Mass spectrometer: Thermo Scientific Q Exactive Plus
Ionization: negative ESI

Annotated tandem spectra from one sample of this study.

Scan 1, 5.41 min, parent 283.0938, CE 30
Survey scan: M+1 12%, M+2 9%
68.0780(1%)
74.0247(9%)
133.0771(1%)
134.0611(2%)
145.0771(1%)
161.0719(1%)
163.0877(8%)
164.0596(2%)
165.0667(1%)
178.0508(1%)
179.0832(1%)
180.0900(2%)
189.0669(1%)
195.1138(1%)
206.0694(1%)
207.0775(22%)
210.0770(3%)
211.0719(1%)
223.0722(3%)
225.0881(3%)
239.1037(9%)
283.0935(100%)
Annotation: Composition C12H15N2O6-; not identified further. Class: Carboxylic acids and derivatives.
Annotated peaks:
  74.0247: C2H4NO2-
  133.0771: C8H9N2-
  134.0611: C8H8NO-
  145.0771: C9H9N2-
  161.0719: C9H9N2O-
  163.0877: C9H11N2O-
  165.0667: C8H9N2O2-
  178.0508: C9H8NO3-
  179.0832: C9H11N2O2-
  207.0775: C10H11N2O3- (C2H4O3 lost)
  210.0770: C10H12NO4- (C2H3NO2 lost)
  211.0719: C9H11N2O4- (C3H4O2 lost)
  223.0722: C10H11N2O4- (C2H4O2 lost)
  225.0881: C10H13N2O4- (C2H2O2 lost)
  239.1037: C11H15N2O4- (CO2 lost)
  283.0935: C12H15N2O6- (precursor)

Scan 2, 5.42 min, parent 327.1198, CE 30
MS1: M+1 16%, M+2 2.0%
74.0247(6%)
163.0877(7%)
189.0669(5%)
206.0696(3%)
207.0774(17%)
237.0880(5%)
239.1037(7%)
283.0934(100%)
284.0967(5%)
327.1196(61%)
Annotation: C14H19N2O7-; most likely C14H20N2O7 as [M-H]-. No structure assigned. Class: Carboxylic acids and derivatives.
Structure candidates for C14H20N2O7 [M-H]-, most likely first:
  COC1=C(NC(C(=O)O)C(C)O)CC(CO)=CC1=NCC(=O)O (23%)
  other (77%)
Annotated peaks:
  74.0247: C2H4NO2-
  163.0877: C9H11N2O-
  189.0669: C10H9N2O2-
  207.0774: C10H11N2O3-
  237.0880: C11H13N2O4- (C3H6O3 lost)
  239.1037: C11H15N2O4- (C3H4O3 lost)
  283.0934: C12H15N2O6- (C2H4O lost)
  327.1196: C14H19N2O7- (precursor)

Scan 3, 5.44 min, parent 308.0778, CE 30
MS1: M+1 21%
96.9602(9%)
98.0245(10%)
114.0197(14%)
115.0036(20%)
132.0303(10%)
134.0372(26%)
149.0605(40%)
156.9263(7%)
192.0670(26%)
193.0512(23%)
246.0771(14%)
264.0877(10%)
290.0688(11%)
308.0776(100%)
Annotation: C14H14NO7-; most likely C14H15NO7 as [M-H]-. No structure assigned. Class: Carboxylic acids and derivatives.
Structure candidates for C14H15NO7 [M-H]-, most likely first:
  COc1ccc(C=CC(=O)NC(CC(=O)O)C(=O)O)c(O)c1 (in silico) (13%)
  Feruloylaspartic acid, COc1cc(C=CC(=O)NC(CC(=O)O)C(=O)O)ccc1O (5%)
  other (82%)
Annotated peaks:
  98.0245: C4H4NO2-
  114.0197: C4H4NO3-
  115.0036: C4H3O4-
  132.0303: C4H6NO4-
  134.0372: C8H6O2-•
  149.0605: C9H9O2-
  192.0670: C10H10NO3-
  193.0512: C10H9O4-
  246.0771: C13H12NO4- (CH2O3 lost)
  264.0877: C13H14NO5- (CO2 lost)
  308.0776: C14H14NO7- (precursor)

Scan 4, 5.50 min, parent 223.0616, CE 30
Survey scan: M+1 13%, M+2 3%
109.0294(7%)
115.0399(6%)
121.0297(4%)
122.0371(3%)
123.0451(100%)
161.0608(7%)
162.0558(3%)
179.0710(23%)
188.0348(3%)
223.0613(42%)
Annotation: C11H11O5-; most likely C11H12O5 as [M-H]-. No structure assigned.
Structure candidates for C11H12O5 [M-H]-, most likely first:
  4-(2,4-dihydroxy-6-methylphenyl)-4-oxobutanoic acid, Cc1cc(O)cc(O)c1C(=O)CCC(=O)O (18%)
  O=C(O)CCC(=O)Cc1cc(O)cc(O)c1 (in silico) (6%)
  other (76%)
Annotated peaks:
  109.0294: C6H5O2-
  115.0399: C5H7O3-
  121.0297: C7H5O2-
  123.0451: C7H7O2-
  161.0608: C10H9O2- (CH2O3 lost)
  179.0710: C10H11O3- (CO2 lost)
  223.0613: C11H11O5- (precursor)

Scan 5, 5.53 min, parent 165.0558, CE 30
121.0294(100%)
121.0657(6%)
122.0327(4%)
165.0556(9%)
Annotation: Composition C9H9O3-; not identified further.
Annotated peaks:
  121.0294: C7H5O2- (C2H4O lost)
  121.0657: C8H9O- (CO2 lost)
  165.0556: C9H9O3- (precursor)

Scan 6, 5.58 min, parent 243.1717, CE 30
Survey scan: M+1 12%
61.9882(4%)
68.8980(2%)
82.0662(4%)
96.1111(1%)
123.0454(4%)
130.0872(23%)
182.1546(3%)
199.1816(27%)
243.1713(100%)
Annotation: Composition C12H23N2O3-; not identified further. Class: Carboxylic acids and derivatives.
Annotated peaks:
  82.0662: C5H8N-
  123.0454: C7H7O2-
  130.0872: C6H12NO2-
  182.1546: C11H20NO- (CH3NO2 lost)
  199.1816: C11H23N2O- (CO2 lost)
  243.1713: C12H23N2O3- (precursor)

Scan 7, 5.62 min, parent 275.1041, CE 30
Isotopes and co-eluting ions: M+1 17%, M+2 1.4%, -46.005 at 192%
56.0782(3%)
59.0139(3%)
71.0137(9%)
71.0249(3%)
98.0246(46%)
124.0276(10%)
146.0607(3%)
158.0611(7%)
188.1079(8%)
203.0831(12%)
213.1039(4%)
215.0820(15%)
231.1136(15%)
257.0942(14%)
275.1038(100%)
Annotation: Composition C14H15N2O4-; not identified further. Class: Carboxylic acids and derivatives.
Annotated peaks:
  59.0139: C2H3O2-
  71.0137: C3H3O2-
  71.0249: C2H3N2O-
  98.0246: C4H4NO2-
  124.0276: C5H4N2O2-•
  146.0607: C9H8NO-
  158.0611: C10H8NO-
  188.1079: C12H14NO- (C2HNO3 lost)
  203.0831: C11H11N2O2- (C3H4O2 lost)
  213.1039: C13H13N2O- (CH2O3 lost)
  215.0820: C12H11N2O2- (C2H4O2 lost)
  231.1136: C13H15N2O2- (CO2 lost)
  275.1038: C14H15N2O4- (precursor)

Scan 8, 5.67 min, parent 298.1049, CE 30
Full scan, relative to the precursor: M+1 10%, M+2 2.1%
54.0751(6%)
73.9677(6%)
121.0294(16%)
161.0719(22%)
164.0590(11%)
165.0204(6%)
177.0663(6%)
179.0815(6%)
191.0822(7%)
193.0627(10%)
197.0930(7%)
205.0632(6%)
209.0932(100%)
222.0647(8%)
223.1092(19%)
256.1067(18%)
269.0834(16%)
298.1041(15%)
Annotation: C12H16N3O6- fits the precursor and fragments; [M-H]- of C12H17N3O6. Structure not assigned.
Annotated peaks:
  121.0294: C7H5O2-
  161.0719: C9H9N2O-
  164.0590: C8H8N2O2-•
  177.0663: C9H9N2O2-
  179.0815: C9H11N2O2-
  191.0822: C10H11N2O2-
  193.0627: C9H9N2O3-
  197.0930: C9H13N2O3-
  209.0932: C10H13N2O3- (C2H3NO3 lost)
  223.1092: C11H15N2O3- (CHNO3 lost)
  256.1067: C11H16N2O5-•
  298.1041: C12H16N3O6- (precursor)

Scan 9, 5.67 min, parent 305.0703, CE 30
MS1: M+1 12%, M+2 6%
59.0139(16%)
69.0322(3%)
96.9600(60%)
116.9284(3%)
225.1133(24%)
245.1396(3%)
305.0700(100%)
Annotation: C12H17O7S-; most likely C12H18O7S as [M-H]-. No structure assigned.
Structure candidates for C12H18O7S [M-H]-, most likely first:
  Sulfo jasmonate, O=C(O)CC1CCC(=O)C1CC=CCCOS(=O)(=O)O (30%)
  CC(C=CCC1C(=O)CCC1CC(=O)O)OS(=O)(=O)O (7%)
  other (63%)
Annotated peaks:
  59.0139: C2H3O2-
  96.9600: HO4S-
  225.1133: C12H17O4- (SO3 lost)
  305.0700: C12H17O7S- (precursor)

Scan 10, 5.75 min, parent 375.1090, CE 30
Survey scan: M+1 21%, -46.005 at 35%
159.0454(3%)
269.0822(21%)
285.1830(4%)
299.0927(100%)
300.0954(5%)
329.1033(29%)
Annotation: Composition C19H19O8-; not identified further.
Annotated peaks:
  269.0822: C16H13O4-
  299.0927: C17H15O5- (C2H4O3 lost)
  329.1033: C18H17O6- (CH2O2 lost)

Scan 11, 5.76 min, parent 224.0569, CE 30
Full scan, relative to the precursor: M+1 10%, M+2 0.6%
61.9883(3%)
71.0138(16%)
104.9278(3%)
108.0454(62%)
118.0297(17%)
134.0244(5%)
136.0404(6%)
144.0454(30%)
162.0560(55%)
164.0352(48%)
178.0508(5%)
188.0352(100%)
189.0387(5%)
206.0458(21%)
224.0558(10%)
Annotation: Composition C10H10NO5-; not identified further.
Annotated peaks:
  71.0138: C3H3O2-
  108.0454: C6H6NO-
  118.0297: C7H4NO-
  134.0244: C7H4NO2- (C3H6O3 lost)
  136.0404: C7H6NO2- (C3H4O3 lost)
  144.0454: C9H6NO- (CH4O4 lost)
  162.0560: C9H8NO2- (CH2O3 lost)
  164.0352: C8H6NO3- (C2H4O2 lost)
  178.0508: C9H8NO3- (CH2O2 lost)
  188.0352: C10H6NO3- (2 H2O lost)
  206.0458: C10H8NO4- (H2O lost)
  224.0558: C10H10NO5- (precursor)

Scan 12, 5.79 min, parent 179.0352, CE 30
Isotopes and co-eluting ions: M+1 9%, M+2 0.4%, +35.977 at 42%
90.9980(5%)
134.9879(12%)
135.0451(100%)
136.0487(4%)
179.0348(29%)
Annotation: C9H7O4-; most likely C9H8O4 as [M-H]-. No structure assigned.
Annotated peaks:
  135.0451: C8H7O2- (CO2 lost)
  179.0348: C9H7O4- (precursor)

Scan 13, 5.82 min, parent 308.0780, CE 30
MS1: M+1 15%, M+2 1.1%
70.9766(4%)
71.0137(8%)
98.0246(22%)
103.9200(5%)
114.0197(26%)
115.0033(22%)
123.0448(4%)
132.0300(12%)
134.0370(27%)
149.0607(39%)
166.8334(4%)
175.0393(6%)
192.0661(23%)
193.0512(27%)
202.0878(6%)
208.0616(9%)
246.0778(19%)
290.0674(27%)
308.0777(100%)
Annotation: C14H14NO7-; most likely C14H15NO7 as [M-H]-. No structure assigned. Class: Carboxylic acids and derivatives.
Structure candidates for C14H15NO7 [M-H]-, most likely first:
  COc1ccc(C=CC(=O)NC(CC(=O)O)C(=O)O)c(O)c1 (in silico) (13%)
  Feruloylaspartic acid, COc1cc(C=CC(=O)NC(CC(=O)O)C(=O)O)ccc1O (5%)
  other (82%)
Annotated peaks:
  71.0137: C3H3O2-
  98.0246: C4H4NO2-
  114.0197: C4H4NO3-
  115.0033: C4H3O4-
  123.0448: C7H7O2-
  132.0300: C4H6NO4-
  134.0370: C8H6O2-•
  149.0607: C9H9O2-
  175.0393: C10H7O3-
  192.0661: C10H10NO3-
  193.0512: C10H9O4-
  202.0878: C12H12NO2-
  208.0616: C10H10NO4-
  246.0778: C13H12NO4- (CH2O3 lost)
  290.0674: C14H12NO6- (H2O lost)
  308.0777: C14H14NO7- (precursor)

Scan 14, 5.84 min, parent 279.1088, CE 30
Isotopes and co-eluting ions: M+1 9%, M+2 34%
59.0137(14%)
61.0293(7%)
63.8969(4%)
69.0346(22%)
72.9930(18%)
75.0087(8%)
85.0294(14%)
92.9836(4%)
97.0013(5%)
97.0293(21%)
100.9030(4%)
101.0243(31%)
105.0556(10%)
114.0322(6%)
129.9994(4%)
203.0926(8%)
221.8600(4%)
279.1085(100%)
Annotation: Composition C11H19O8-; not identified further.
Annotated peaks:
  59.0137: C2H3O2-
  61.0293: C2H5O2-
  69.0346: C4H5O-
  72.9930: C2HO3-
  75.0087: C2H3O3-
  85.0294: C4H5O2-
  92.9836: CHO5-
  97.0293: C5H5O2-
  101.0243: C4H5O3-
  105.0556: C4H9O3-
  203.0926: C9H15O5- (C2H4O3 lost)
  279.1085: C11H19O8- (precursor)

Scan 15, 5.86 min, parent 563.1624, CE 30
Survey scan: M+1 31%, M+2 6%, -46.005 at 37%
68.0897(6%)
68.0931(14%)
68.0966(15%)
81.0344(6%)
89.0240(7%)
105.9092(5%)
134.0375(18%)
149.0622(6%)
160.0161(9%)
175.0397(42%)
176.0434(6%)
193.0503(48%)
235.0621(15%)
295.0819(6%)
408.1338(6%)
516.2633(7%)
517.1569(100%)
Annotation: Composition C23H31O16-; not identified further.
Annotated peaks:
  81.0344: C5H5O-
  89.0240: C3H5O3-
  134.0375: C8H6O2-•
  175.0397: C10H7O3-
  193.0503: C10H9O4-
  295.0819: C14H15O7-
  517.1569: C22H29O14- (CH2O2 lost)

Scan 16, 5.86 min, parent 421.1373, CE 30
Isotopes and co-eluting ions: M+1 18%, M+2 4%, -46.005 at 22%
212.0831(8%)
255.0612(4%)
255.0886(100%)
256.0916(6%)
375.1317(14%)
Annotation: Composition C18H21N4O8-; not identified further. Class: Pteridines and derivatives.
Annotated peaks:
  212.0831: C12H10N3O-
  255.0886: C13H11N4O2-
  375.1317: C17H19N4O6- (CH2O2 lost)

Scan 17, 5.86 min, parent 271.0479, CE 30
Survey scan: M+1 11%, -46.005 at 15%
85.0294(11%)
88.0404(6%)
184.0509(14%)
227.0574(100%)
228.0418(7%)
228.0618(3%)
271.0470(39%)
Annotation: Composition C12H7N4O4-; not identified further.
Annotated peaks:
  184.0509: C10H6N3O- (C2HNO3 lost)
  227.0574: C11H7N4O2- (CO2 lost)
  228.0418: C11H6N3O3- (HNCO lost)
  271.0470: C12H7N4O4- (precursor)

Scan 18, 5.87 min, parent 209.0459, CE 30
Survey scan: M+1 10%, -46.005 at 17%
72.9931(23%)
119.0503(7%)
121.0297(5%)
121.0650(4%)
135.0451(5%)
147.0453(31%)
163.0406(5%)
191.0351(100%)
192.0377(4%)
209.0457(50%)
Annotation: Composition C10H9O5-; not identified further.
Annotated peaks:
  72.9931: C2HO3-
  119.0503: C8H7O- (C2H2O4 lost)
  121.0297: C7H5O2- (C3H4O3 lost)
  121.0650: C8H9O- (C2O4 lost)
  135.0451: C8H7O2- (C2H2O3 lost)
  147.0453: C9H7O2- (CH2O3 lost)
  163.0406: C9H7O3- (CH2O2 lost)
  191.0351: C10H7O4- (H2O lost)
  209.0457: C10H9O5- (precursor)

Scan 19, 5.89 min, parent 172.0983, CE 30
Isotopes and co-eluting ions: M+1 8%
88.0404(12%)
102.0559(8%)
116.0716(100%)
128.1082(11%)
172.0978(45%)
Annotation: C8H14NO3-; most likely C8H15NO3 as [M-H]-. No structure assigned. Class: Carboxylic acids and derivatives.
Structure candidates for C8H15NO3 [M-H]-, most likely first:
  3-methyl-2-(propanoylamino)butanoic acid, CCC(=O)NC(C(=O)O)C(C)C (32%)
  other (68%)
Annotated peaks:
  88.0404: C3H6NO2- (C5H8O lost)
  102.0559: C4H8NO2- (C4H6O lost)
  116.0716: C5H10NO2- (C3H4O lost)
  128.1082: C7H14NO- (CO2 lost)
  172.0978: C8H14NO3- (precursor)

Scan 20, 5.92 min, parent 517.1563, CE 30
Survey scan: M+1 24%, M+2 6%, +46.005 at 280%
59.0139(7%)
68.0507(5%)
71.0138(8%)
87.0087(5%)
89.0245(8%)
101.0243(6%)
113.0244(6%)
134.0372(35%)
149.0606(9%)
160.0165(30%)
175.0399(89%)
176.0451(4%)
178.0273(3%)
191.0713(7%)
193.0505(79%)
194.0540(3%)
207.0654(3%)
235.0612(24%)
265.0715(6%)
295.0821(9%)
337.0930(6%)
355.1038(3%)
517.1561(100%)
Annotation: Composition C22H29O14-; not identified further. Class: Cinnamic acids and derivatives. May be an in-source fragment of 15.
Annotated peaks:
  59.0139: C2H3O2-
  71.0138: C3H3O2-
  87.0087: C3H3O3-
  89.0245: C3H5O3-
  101.0243: C4H5O3-
  113.0244: C5H5O3-
  134.0372: C8H6O2-•
  149.0606: C9H9O2-
  175.0399: C10H7O3-
  191.0713: C11H11O3-
  193.0505: C10H9O4-
  235.0612: C12H11O5-
  265.0715: C13H13O6-
  295.0821: C14H15O7-
  337.0930: C16H17O8-
  517.1561: C22H29O14- (precursor)
